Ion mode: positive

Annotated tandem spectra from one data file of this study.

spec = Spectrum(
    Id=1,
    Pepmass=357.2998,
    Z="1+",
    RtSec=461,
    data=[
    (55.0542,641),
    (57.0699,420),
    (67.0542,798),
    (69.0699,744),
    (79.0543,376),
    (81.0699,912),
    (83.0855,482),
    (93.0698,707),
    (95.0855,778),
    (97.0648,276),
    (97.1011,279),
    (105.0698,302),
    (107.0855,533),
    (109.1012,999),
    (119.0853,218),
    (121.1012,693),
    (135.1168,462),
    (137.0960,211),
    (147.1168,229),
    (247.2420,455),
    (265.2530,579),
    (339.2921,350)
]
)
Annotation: Ion formula C21H41O4+; adduct and structure open. Likely class: Glycerolipids.
Annotated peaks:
55.0542 = C4H7+
57.0699 = C4H9+
67.0542 = C5H7+
69.0699 = C5H9+
79.0543 = C6H7+
81.0699 = C6H9+
83.0855 = C6H11+
93.0698 = C7H9+
95.0855 = C7H11+
97.0648 = C6H9O+
97.1011 = C7H13+
105.0698 = C8H9+
107.0855 = C8H11+
109.1012 = C8H13+
119.0853 = C9H11+
121.1012 = C9H13+
135.1168 = C10H15+
137.0960 = C9H13O+
147.1168 = C11H15+
247.2420 = C18H31+
265.2530 = C18H33O+

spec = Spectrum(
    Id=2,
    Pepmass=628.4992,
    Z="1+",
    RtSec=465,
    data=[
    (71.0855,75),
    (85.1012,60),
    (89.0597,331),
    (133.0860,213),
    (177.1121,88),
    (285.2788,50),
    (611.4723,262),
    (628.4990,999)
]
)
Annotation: C32H70NO10+; most likely C32H66O10 as [M+NH4]+. No structure assigned. Likely class: Organooxygen compounds.
Annotated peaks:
71.0855 = C5H11+
85.1012 = C6H13+
89.0597 = C4H9O2+
133.0860 = C6H13O3+
177.1121 = C8H17O4+
285.2788 = C18H37O2+
611.4723 = C32H67O10+
628.4990 = precursor
Chance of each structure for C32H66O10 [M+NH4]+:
CCCCCCCCCCCCCCOCCOCCOCCOCCOCCOCCOCCOCCOCCO: 50%
other: 50%

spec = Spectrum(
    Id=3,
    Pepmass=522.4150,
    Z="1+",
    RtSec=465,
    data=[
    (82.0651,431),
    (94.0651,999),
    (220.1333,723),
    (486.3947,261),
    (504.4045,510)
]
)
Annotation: Ion formula C31H56NO5+; adduct and structure open.
Annotated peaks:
82.0651 = C5H8N+
94.0651 = C6H8N+
220.1333 = C13H18NO2+
486.3947 = C31H52NO3+
504.4045 = C31H54NO4+
Chance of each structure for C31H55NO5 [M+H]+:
CCCCCCCC(O)CCCCCCC(C(=O)O)C(O)CCC1(O)CCCC1CC1=NC=C(CC)C1: 21%
CCCCCCCCCC(O)CCCCCCC(C(=O)O)C(O)CCC1(O)CCCC1CC1=NC=CC1 (in silico): 5%
other: 74%
